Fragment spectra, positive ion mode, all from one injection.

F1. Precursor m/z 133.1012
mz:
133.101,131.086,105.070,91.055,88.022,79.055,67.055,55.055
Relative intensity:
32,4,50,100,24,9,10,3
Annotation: Ion formula C10H13+; adduct and structure open. (p = 1.00). RT 4.1 min.
Peak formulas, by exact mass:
- m/z 67.055 C5H7+ loss of C5H6
- m/z 79.055 C6H7+ loss of C4H6
- m/z 91.055 C7H7+ loss of C3H6
- m/z 105.070 C8H9+ loss of C2H4
- m/z 133.101 C10H13+ precursor

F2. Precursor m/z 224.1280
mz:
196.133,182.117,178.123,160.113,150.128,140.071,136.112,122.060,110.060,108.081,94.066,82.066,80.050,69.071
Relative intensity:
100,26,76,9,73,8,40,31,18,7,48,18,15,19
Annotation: Ion formula C12H18NO3+; adduct and structure open. Likely class: Carboxylic acids and derivatives. (p = 1.00). RT 4.1 min.
Peak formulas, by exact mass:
- m/z 69.071 C5H9+
- m/z 80.050 C5H6N+
- m/z 82.066 C5H8N+
- m/z 94.066 C6H8N+
- m/z 108.081 C7H10N+
- m/z 110.060 C6H8NO+
- m/z 122.060 C7H8NO+
- m/z 136.112 C9H14N+ loss of C3H4O3
- m/z 140.071 C7H10NO2+ loss of C5H8O
- m/z 150.128 C10H16N+ loss of C2H2O3
- m/z 160.113 C11H14N+ loss of CH2O2 + H2O
- m/z 178.123 C11H16NO+ loss of CH2O2
- m/z 182.117 C10H16NO2+ loss of C2H2O
- m/z 196.133 C11H18NO2+ loss of CO

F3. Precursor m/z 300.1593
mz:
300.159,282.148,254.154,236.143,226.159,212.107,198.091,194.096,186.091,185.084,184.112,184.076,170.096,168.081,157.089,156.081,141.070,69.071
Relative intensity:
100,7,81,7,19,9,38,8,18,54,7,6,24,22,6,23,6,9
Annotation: Ion formula C18H22NO3+; adduct and structure open. Likely class: Carboxylic acids and derivatives. (p = 1.00). RT 4.1 min.
Peak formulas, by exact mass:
- m/z 69.071 C5H9+
- m/z 141.070 C11H9+
- m/z 156.081 C11H10N+
- m/z 168.081 C12H10N+
- m/z 170.096 C12H12N+
- m/z 184.076 C12H10NO+
- m/z 184.112 C13H14N+
- m/z 185.084 C12H11NO+•
- m/z 186.091 C12H12NO+
- m/z 194.096 C14H12N+
- m/z 198.091 C13H12NO+
- m/z 212.107 C14H14NO+ loss of C4H8O2
- m/z 226.159 C16H20N+ loss of C2H2O3
- m/z 236.143 C17H18N+ loss of CH2O2 + H2O
- m/z 254.154 C17H20NO+ loss of CH2O2
- m/z 300.159 C18H22NO3+ precursor

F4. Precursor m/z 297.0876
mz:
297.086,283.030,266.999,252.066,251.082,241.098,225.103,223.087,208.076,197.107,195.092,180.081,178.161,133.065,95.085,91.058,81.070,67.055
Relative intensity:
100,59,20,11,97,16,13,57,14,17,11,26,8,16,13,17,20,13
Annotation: Ion formula C16H13N2O4+; adduct and structure open. (p = 0.97). RT 4.2 min.
Peak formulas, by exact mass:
- m/z 67.055 C5H7+
- m/z 133.065 C9H9O+
- m/z 180.081 C13H10N+
- m/z 195.092 C13H11N2+
- m/z 197.107 C13H13N2+ loss of C3O4
- m/z 208.076 C14H10NO+ loss of C2H3NO3
- m/z 223.087 C14H11N2O+ loss of C2H2O3
- m/z 225.103 C14H13N2O+ loss of C2O3
- m/z 241.098 C14H13N2O2+ loss of C2O2
- m/z 251.082 C15H11N2O2+ loss of CH2O2
- m/z 252.066 C15H10NO3+ loss of CH3NO
- m/z 297.086 C16H13N2O4+ precursor

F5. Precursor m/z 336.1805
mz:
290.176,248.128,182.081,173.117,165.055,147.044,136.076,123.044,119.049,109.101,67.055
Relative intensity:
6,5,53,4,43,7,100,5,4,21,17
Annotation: Likely formula C18H25NO5 ([M+H]+, ion C18H26NO5+). Likely class: Carboxylic acids and derivatives. (p = 0.99). RT 4.0 min.
Peak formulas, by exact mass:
- m/z 67.055 C5H7+
- m/z 109.101 C8H13+
- m/z 123.044 C7H7O2+
- m/z 136.076 C8H10NO+
- m/z 147.044 C9H7O2+
- m/z 165.055 C9H9O3+
- m/z 182.081 C9H12NO3+
- m/z 248.128 C14H18NO3+ loss of C4H8O2
- m/z 290.176 C17H24NO3+ loss of CH2O2
Structure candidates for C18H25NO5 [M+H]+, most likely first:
- 3-(4-hydroxyphenyl)-2-(3-oxononanoylamino)propanoic acid, CCCCCCC(=O)CC(=O)NC(Cc1ccc(O)cc1)C(=O)O (19%)
- CC(=O)CCCCCCC(=O)NC(Cc1ccc(O)cc1)C(=O)O (in silico) (9%)
- not listed (72%)

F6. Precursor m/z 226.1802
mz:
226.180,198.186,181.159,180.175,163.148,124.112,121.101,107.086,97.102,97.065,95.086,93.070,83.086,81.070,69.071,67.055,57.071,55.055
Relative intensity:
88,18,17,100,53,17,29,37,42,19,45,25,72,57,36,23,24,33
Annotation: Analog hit: FA 13:1;O2 | [M+H-H2O]+ | delta -0.9840 | +HN -O. Ion formula C13H24NO2+. Reads as O replaced by NH (such as acid to amide). The link is tentative. RT 4.0 min.
Peak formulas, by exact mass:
- m/z 55.055 C4H7+
- m/z 57.071 C4H9+
- m/z 67.055 C5H7+
- m/z 69.071 C5H9+
- m/z 81.070 C6H9+
- m/z 83.086 C6H11+
- m/z 93.070 C7H9+
- m/z 95.086 C7H11+
- m/z 97.065 C6H9O+
- m/z 97.102 C7H13+
- m/z 107.086 C8H11+
- m/z 121.101 C9H13+
- m/z 124.112 C8H14N+
- m/z 163.148 C12H19+ loss of CH5NO2
- m/z 180.175 C12H22N+ loss of CH2O2
- m/z 181.159 C12H21O+ loss of CH3NO
- m/z 226.180 C13H24NO2+ precursor

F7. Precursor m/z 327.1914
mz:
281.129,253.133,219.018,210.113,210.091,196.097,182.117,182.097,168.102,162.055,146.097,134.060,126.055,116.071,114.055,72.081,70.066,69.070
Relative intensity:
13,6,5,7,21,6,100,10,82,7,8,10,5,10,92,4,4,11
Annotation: Tentative composition C16H27N2O5+. (p = 0.61). RT 3.9 min.
Peak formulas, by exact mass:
- m/z 69.070 C5H9+
- m/z 72.081 C4H10N+
- m/z 114.055 C5H8NO2+
- m/z 116.071 C5H10NO2+
- m/z 126.055 C6H8NO2+
- m/z 134.060 C8H8NO+
- m/z 146.097 C10H12N+
- m/z 162.055 C9H8NO2+
- m/z 168.102 C9H14NO2+
- m/z 182.097 C13H12N+
- m/z 182.117 C10H16NO2+
- m/z 196.097 C10H14NO3+
- m/z 210.091 C14H12NO+
- m/z 210.113 C11H16NO3+

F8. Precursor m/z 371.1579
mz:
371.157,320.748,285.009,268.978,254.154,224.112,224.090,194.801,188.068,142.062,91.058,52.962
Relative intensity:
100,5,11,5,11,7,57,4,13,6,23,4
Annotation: Likely formula C18H24N2O5 ([M+Na]+, ion C18H24N2NaO5+). Likely class: Carboxylic acids and derivatives. (p = 0.93). RT 3.9 min.
Peak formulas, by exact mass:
- m/z 142.062 C8H9NNa+
- m/z 188.068 C9H11NNaO2+
- m/z 224.090 C9H15NNaO4+
- m/z 254.154 C17H20NO+
- m/z 371.157 C18H24N2NaO5+ precursor

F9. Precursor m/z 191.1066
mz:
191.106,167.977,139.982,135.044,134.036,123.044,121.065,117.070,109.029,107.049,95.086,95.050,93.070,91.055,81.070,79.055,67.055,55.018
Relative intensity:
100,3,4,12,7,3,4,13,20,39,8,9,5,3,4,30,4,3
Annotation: Ion formula C12H15O2+; adduct and structure open. (p = 0.99). RT 4.1 min.
Peak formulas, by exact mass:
- m/z 55.018 C3H3O+
- m/z 67.055 C5H7+
- m/z 79.055 C6H7+
- m/z 81.070 C6H9+
- m/z 91.055 C7H7+
- m/z 93.070 C7H9+ loss of C5H6O2
- m/z 95.050 C6H7O+ loss of C6H8O
- m/z 95.086 C7H11+ loss of C5H4O2
- m/z 107.049 C7H7O+ loss of C5H8O
- m/z 109.029 C6H5O2+ loss of C6H10
- m/z 117.070 C9H9+ loss of C3H6O2
- m/z 121.065 C8H9O+ loss of C4H6O
- m/z 123.044 C7H7O2+ loss of C5H8
- m/z 134.036 C8H6O2+•
- m/z 135.044 C8H7O2+ loss of C4H8
- m/z 191.106 C12H15O2+ precursor

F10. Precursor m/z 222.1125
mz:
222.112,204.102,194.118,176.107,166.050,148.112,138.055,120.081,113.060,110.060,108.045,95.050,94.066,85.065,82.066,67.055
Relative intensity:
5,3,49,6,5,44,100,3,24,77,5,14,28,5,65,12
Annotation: Likely formula C12H15NO3 ([M+H]+, ion C12H16NO3+). (p = 0.80). RT 4.2 min.
Peak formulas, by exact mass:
- m/z 67.055 C5H7+
- m/z 82.066 C5H8N+
- m/z 85.065 C5H9O+
- m/z 94.066 C6H8N+
- m/z 95.050 C6H7O+
- m/z 108.045 C6H6NO+
- m/z 110.060 C6H8NO+
- m/z 113.060 C6H9O2+
- m/z 138.055 C7H8NO2+ loss of C5H8O
- m/z 148.112 C10H14N+ loss of C2H2O3
- m/z 166.050 C8H8NO3+ loss of C4H8
- m/z 176.107 C11H14NO+ loss of CH2O2
- m/z 194.118 C11H16NO2+ loss of CO
- m/z 222.112 C12H16NO3+ precursor
Structure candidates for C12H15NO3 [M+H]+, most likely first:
- CCC(C)C1C(=O)OCc2ccc(C=O)n21 (24%)
- Cc1ccc(C=O)n1C1C(=O)OC(C)C1C (in silico) (3%)
- not listed (73%)

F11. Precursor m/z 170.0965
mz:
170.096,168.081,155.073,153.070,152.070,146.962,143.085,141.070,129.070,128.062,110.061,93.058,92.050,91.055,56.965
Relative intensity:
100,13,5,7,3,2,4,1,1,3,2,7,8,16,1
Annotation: Ion formula C12H12N+; adduct and structure open. Possibly formed in the source. (p = 1.00). RT 3.9 min.
Peak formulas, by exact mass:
- m/z 91.055 C7H7+ loss of C5H5N
- m/z 92.050 C6H6N+ loss of C6H6
- m/z 93.058 C6H7N+•
- m/z 128.062 C10H8+•
- m/z 129.070 C10H9+ loss of C2H3N
- m/z 141.070 C11H9+ loss of CH3N
- m/z 143.085 C11H11+ loss of HCN
- m/z 153.070 C12H9+ loss of NH3
- m/z 155.073 C11H9N+•
- m/z 170.096 C12H12N+ precursor

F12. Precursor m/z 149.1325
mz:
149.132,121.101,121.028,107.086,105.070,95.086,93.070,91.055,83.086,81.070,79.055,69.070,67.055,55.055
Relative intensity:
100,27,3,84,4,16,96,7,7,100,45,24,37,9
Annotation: Ion formula C11H17+; adduct and structure open. (p = 1.00). RT 4.1 min.
Peak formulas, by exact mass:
- m/z 55.055 C4H7+ loss of C7H10
- m/z 67.055 C5H7+ loss of C6H10
- m/z 69.070 C5H9+ loss of C6H8
- m/z 79.055 C6H7+ loss of C5H10
- m/z 81.070 C6H9+ loss of C5H8
- m/z 83.086 C6H11+ loss of C5H6
- m/z 91.055 C7H7+ loss of C4H10
- m/z 93.070 C7H9+ loss of C4H8
- m/z 95.086 C7H11+ loss of C4H6
- m/z 105.070 C8H9+ loss of C3H8
- m/z 107.086 C8H11+ loss of C3H6
- m/z 121.101 C9H13+ loss of C2H4
- m/z 149.132 C11H17+ precursor

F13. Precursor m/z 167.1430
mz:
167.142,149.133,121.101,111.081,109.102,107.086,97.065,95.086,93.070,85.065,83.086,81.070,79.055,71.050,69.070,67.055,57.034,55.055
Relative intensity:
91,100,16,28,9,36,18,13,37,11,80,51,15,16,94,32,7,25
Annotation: Ion formula C11H19O+; adduct and structure open. (p = 1.00). RT 4.1 min.
Peak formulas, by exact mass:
- m/z 55.055 C4H7+
- m/z 57.034 C3H5O+
- m/z 67.055 C5H7+
- m/z 69.070 C5H9+ loss of C6H10O
- m/z 71.050 C4H7O+ loss of C7H12
- m/z 79.055 C6H7+ loss of C5H12O
- m/z 81.070 C6H9+ loss of C5H10O
- m/z 83.086 C6H11+ loss of C5H8O
- m/z 85.065 C5H9O+ loss of C6H10
- m/z 93.070 C7H9+ loss of C4H10O
- m/z 95.086 C7H11+ loss of C4H8O
- m/z 97.065 C6H9O+ loss of C5H10
- m/z 107.086 C8H11+ loss of C3H8O
- m/z 109.102 C8H13+ loss of C3H6O
- m/z 111.081 C7H11O+ loss of C4H8
- m/z 121.101 C9H13+ loss of C2H6O
- m/z 149.133 C11H17+ loss of H2O
- m/z 167.142 C11H19O+ precursor

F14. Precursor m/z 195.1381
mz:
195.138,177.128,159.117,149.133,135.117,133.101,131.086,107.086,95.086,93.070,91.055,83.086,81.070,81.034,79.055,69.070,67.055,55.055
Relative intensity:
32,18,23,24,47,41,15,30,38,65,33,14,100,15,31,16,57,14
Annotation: Ion formula C12H19O2+; adduct and structure open. (p = 1.00). RT 4.0 min.
Peak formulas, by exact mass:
- m/z 55.055 C4H7+
- m/z 67.055 C5H7+
- m/z 69.070 C5H9+
- m/z 79.055 C6H7+
- m/z 81.034 C5H5O+
- m/z 81.070 C6H9+
- m/z 83.086 C6H11+
- m/z 91.055 C7H7+
- m/z 93.070 C7H9+
- m/z 95.086 C7H11+
- m/z 107.086 C8H11+ loss of C4H8O2
- m/z 131.086 C10H11+ loss of C2H8O2
- m/z 133.101 C10H13+ loss of C2H6O2
- m/z 135.117 C10H15+ loss of C2H4O2
- m/z 149.133 C11H17+ loss of CH2O2
- m/z 159.117 C12H15+ loss of 2 H2O
- m/z 177.128 C12H17O+ loss of H2O
- m/z 195.138 C12H19O2+ precursor

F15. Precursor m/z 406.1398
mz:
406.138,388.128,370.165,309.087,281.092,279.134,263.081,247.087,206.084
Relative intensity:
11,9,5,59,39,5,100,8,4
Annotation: Likely formula C22H19N3O5 ([M+H]+, ion C22H20N3O5+). (p = 0.95). RT 4.0 min.
Peak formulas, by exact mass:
- m/z 247.087 C16H11N2O+
- m/z 263.081 C16H11N2O2+
- m/z 281.092 C16H13N2O3+
- m/z 309.087 C17H13N2O4+ loss of C5H7NO
- m/z 406.138 C22H20N3O5+ precursor
Structure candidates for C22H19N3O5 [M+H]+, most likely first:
- O=C(O)C1CCCN1C(=O)c1cc2c([nH]c3ccccc32)c(-c2ccc(CO)o2)n1 (in silico) (21%)
- not listed (79%)

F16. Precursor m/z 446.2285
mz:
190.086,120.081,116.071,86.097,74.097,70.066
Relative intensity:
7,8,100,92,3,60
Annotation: Likely formula C23H31N3O6 ([M+H]+, ion C23H32N3O6+). Likely class: Carboxylic acids and derivatives. (p = 0.94). RT 4.1 min.
Peak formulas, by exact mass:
- m/z 70.066 C4H8N+
- m/z 86.097 C5H12N+
- m/z 116.071 C5H10NO2+
- m/z 120.081 C8H10N+
- m/z 190.086 C11H12NO2+

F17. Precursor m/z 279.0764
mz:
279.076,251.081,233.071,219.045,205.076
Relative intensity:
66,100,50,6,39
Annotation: Likely formula C16H10N2O3 ([M+H]+, ion C16H11N2O3+). (p = 0.98). RT 4.0 min.
Peak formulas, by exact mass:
- m/z 205.076 C14H9N2+ loss of C2H2O3
- m/z 233.071 C15H9N2O+ loss of CH2O2
- m/z 251.081 C15H11N2O2+ loss of CO
- m/z 279.076 C16H11N2O3+ precursor
Structure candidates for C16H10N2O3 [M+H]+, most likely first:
- 1-(furan-3-yl)-9H-pyrido[3,4-b]indole-3-carboxylic acid, O=C(O)c1cc2c([nH]c3ccccc32)c(-c2ccoc2)n1 (24%)
- Dehydroxymethylflazine, O=C(O)c1cc2c([nH]c3ccccc32)c(-c2ccco2)n1 (23%)
- O=C(O)C(=O)c1c[nH]c2c1ccc1c3ccccc3[nH]c12 (4%)
- 11-oxo-5,10-dihydroindolo[3,2-b]quinoline-9-carboxylic acid, O=C(O)c1cccc2c1[nH]c1c(=O)c3ccccc3[nH]c12 (3%)
- not listed (46%)

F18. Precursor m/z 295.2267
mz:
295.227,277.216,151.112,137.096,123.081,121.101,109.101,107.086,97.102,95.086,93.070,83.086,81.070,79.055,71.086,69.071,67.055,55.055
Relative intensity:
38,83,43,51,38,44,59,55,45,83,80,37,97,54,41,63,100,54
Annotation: Ion formula C18H31O3+; adduct and structure open. (p = 1.00). RT 4.1 min.
Peak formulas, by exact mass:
- m/z 55.055 C4H7+
- m/z 67.055 C5H7+
- m/z 69.071 C5H9+
- m/z 71.086 C5H11+
- m/z 79.055 C6H7+
- m/z 81.070 C6H9+
- m/z 83.086 C6H11+
- m/z 93.070 C7H9+
- m/z 95.086 C7H11+
- m/z 97.102 C7H13+
- m/z 107.086 C8H11+
- m/z 109.101 C8H13+
- m/z 121.101 C9H13+
- m/z 123.081 C8H11O+
- m/z 137.096 C9H13O+
- m/z 151.112 C10H15O+
- m/z 277.216 C18H29O2+ loss of H2O
- m/z 295.227 C18H31O3+ precursor

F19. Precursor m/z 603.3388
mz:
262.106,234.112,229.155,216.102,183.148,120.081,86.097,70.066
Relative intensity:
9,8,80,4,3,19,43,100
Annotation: Ion formula C31H47N4O8+; adduct and structure open. Likely class: Polypeptides. (p = 0.98). RT 4.2 min.
Peak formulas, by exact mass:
- m/z 70.066 C4H8N+
- m/z 86.097 C5H12N+
- m/z 120.081 C8H10N+
- m/z 229.155 C11H21N2O3+
- m/z 234.112 C13H16NO3+

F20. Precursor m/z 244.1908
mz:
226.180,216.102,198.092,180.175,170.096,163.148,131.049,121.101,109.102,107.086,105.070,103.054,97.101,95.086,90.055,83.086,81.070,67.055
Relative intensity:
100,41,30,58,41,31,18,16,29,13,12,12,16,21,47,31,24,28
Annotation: Likely formula C13H25NO3 ([M+H]+, ion C13H26NO3+). (p = 0.82). RT 4.0 min.
Peak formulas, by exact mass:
- m/z 67.055 C5H7+
- m/z 81.070 C6H9+
- m/z 83.086 C6H11+
- m/z 90.055 C3H8NO2+
- m/z 95.086 C7H11+
- m/z 97.101 C7H13+
- m/z 103.054 C8H7+
- m/z 105.070 C8H9+
- m/z 107.086 C8H11+
- m/z 109.102 C8H13+
- m/z 121.101 C9H13+
- m/z 163.148 C12H19+ loss of CH7NO3
- m/z 180.175 C12H22N+ loss of CH2O2 + H2O
- m/z 226.180 C13H24NO2+ loss of H2O

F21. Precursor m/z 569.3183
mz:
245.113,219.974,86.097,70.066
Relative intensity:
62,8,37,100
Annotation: Ion formula C27H45N4O9+; adduct and structure open. (p = 0.94). RT 4.3 min.
Peak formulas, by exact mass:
- m/z 70.066 C4H8N+
- m/z 86.097 C5H12N+
- m/z 245.113 C10H17N2O5+

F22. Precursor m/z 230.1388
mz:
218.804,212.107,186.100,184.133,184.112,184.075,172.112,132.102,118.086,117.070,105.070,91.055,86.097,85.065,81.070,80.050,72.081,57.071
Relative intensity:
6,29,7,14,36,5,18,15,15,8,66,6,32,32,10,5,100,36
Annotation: Likely formula C11H19NO4 ([M+H]+, ion C11H20NO4+). Likely class: Carboxylic acids and derivatives. (p = 0.97). RT 3.9 min.
Peak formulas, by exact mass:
- m/z 57.071 C4H9+
- m/z 72.081 C4H10N+
- m/z 80.050 C5H6N+
- m/z 81.070 C6H9+
- m/z 85.065 C5H9O+
- m/z 86.097 C5H12N+
- m/z 91.055 C7H7+
- m/z 105.070 C8H9+
- m/z 117.070 C9H9+
- m/z 118.086 C5H12NO2+
- m/z 132.102 C6H14NO2+ loss of C5H6O2
- m/z 184.133 C10H18NO2+ loss of CH2O2

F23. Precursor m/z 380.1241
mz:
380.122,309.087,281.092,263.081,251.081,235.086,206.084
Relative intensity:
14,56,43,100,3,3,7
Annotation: Likely formula C20H17N3O5 ([M+H]+, ion C20H18N3O5+). (p = 0.99). RT 4.2 min.
Peak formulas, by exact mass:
- m/z 263.081 C16H11N2O2+
- m/z 281.092 C16H13N2O3+ loss of C4H5NO2
- m/z 309.087 C17H13N2O4+ loss of C3H5NO
- m/z 380.122 C20H18N3O5+ precursor
Structure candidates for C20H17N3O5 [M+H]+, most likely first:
- CC(NC(=O)c1cc2c([nH]c3ccccc32)c(-c2ccc(CO)o2)n1)C(=O)O (in silico) (20%)
- not listed (80%)

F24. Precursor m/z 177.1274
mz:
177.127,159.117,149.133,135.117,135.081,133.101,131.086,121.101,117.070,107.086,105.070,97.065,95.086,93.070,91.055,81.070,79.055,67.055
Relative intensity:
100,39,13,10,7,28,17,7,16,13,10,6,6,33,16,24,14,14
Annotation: Ion formula C12H17O+; adduct and structure open. (p = 1.00). RT 4.1 min.
Peak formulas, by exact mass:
- m/z 67.055 C5H7+
- m/z 79.055 C6H7+ loss of C6H10O
- m/z 81.070 C6H9+ loss of C6H8O
- m/z 91.055 C7H7+ loss of C5H10O
- m/z 93.070 C7H9+ loss of C5H8O
- m/z 95.086 C7H11+ loss of C5H6O
- m/z 97.065 C6H9O+ loss of C6H8
- m/z 105.070 C8H9+ loss of C4H8O
- m/z 107.086 C8H11+ loss of C4H6O
- m/z 117.070 C9H9+ loss of C3H8O
- m/z 121.101 C9H13+ loss of C3H4O
- m/z 131.086 C10H11+ loss of C2H6O
- m/z 133.101 C10H13+ loss of C2H4O
- m/z 135.081 C9H11O+ loss of C3H6
- m/z 135.117 C10H15+ loss of C2H2O
- m/z 149.133 C11H17+ loss of CO
- m/z 159.117 C12H15+ loss of H2O
- m/z 177.127 C12H17O+ precursor

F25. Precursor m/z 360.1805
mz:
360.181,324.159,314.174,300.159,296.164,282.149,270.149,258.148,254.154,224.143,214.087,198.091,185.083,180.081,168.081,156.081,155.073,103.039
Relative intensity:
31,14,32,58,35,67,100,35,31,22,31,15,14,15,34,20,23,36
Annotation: Likely formula C20H25NO5 ([M+H]+, ion C20H26NO5+). (p = 0.99). RT 4.2 min.
Peak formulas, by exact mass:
- m/z 103.039 C4H7O3+
- m/z 155.073 C11H9N+•
- m/z 156.081 C11H10N+
- m/z 168.081 C12H10N+
- m/z 180.081 C13H10N+
- m/z 185.083 C12H11NO+•
- m/z 214.087 C13H12NO2+
- m/z 224.143 C16H18N+
- m/z 254.154 C17H20NO+
- m/z 270.149 C17H20NO2+ loss of C3H6O3
- m/z 282.149 C18H20NO2+ loss of C2H6O3
- m/z 300.159 C18H22NO3+ loss of C2H4O2
- m/z 324.159 C20H22NO3+ loss of 2 H2O
- m/z 360.181 C20H26NO5+ precursor

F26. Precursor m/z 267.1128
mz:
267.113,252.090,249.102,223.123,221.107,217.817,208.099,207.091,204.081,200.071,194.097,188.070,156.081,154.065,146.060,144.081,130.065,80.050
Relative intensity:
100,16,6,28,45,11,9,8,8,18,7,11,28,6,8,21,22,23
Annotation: Ion formula C16H15N2O2+; adduct and structure open. (p = 1.00). RT 4.3 min.
Peak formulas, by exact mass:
- m/z 80.050 C5H6N+
- m/z 130.065 C9H8N+
- m/z 144.081 C10H10N+
- m/z 146.060 C9H8NO+
- m/z 154.065 C11H8N+
- m/z 156.081 C11H10N+
- m/z 188.070 C11H10NO2+ loss of C5H5N
- m/z 194.097 C14H12N+ loss of C2H3NO2
- m/z 200.071 C12H10NO2+ loss of C4H5N
- m/z 204.081 C15H10N+ loss of CH5NO2
- m/z 208.099 C14H12N2+•
- m/z 221.107 C15H13N2+ loss of CH2O2
- m/z 223.123 C15H15N2+ loss of CO2
- m/z 249.102 C16H13N2O+ loss of H2O
- m/z 252.090 C15H12N2O2+•
- m/z 267.113 C16H15N2O2+ precursor

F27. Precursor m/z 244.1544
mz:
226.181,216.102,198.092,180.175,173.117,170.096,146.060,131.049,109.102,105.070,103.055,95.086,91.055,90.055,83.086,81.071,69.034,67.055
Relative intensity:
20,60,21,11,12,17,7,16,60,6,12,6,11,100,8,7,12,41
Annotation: Ion formula C12H22NO4+; adduct and structure open. (p = 1.00). RT 4.0 min.
Peak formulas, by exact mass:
- m/z 67.055 C5H7+
- m/z 69.034 C4H5O+
- m/z 81.071 C6H9+
- m/z 83.086 C6H11+
- m/z 90.055 C3H8NO2+
- m/z 91.055 C7H7+
- m/z 95.086 C7H11+
- m/z 103.055 C8H7+
- m/z 105.070 C8H9+
- m/z 109.102 C8H13+
- m/z 131.049 C9H7O+
- m/z 146.060 C9H8NO+ loss of C3H14O3
- m/z 173.117 C9H17O3+ loss of C3H5NO

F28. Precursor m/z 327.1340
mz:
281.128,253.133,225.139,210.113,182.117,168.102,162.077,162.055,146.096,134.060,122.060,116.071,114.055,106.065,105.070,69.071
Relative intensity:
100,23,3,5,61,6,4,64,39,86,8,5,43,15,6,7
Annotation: Likely formula C18H18N2O4 ([M+H]+, ion C18H19N2O4+). Likely class: Carboxylic acids and derivatives. (p = 0.87). RT 4.0 min.
Peak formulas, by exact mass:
- m/z 69.071 C5H9+
- m/z 105.070 C8H9+
- m/z 106.065 C7H8N+
- m/z 114.055 C5H8NO2+
- m/z 116.071 C5H10NO2+
- m/z 122.060 C7H8NO+
- m/z 134.060 C8H8NO+
- m/z 146.096 C10H12N+
- m/z 162.055 C9H8NO2+
- m/z 168.102 C9H14NO2+
- m/z 253.133 C16H17N2O+ loss of C2H2O3
- m/z 281.128 C17H17N2O2+ loss of CH2O2

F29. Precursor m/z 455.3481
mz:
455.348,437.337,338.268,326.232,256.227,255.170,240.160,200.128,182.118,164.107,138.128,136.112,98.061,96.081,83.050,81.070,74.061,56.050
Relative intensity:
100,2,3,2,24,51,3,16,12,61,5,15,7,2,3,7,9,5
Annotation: Ion formula C25H47N2O5+; adduct and structure open. (p = 0.98). RT 4.2 min.
Peak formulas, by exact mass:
- m/z 56.050 C3H6N+
- m/z 74.061 C3H8NO+
- m/z 81.070 C6H9+
- m/z 83.050 C5H7O+
- m/z 98.061 C5H8NO+
- m/z 136.112 C9H14N+
- m/z 138.128 C9H16N+
- m/z 164.107 C10H14NO+
- m/z 182.118 C10H16NO2+
- m/z 200.128 C10H18NO3+
- m/z 240.160 C13H22NO3+
- m/z 255.170 C13H23N2O3+
- m/z 256.227 C15H30NO2+
- m/z 455.348 C25H47N2O5+ precursor

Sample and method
Organisms in the study include: Botrytis cinerea, Bacillus subtilis
Mass spectrometer: Q Exactive HF
Preparation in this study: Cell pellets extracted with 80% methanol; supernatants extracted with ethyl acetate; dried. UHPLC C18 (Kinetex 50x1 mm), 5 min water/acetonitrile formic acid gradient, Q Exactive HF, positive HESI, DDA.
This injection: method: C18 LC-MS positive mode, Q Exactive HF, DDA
Project: Botrytis-Bacillus - Interaction
Tags: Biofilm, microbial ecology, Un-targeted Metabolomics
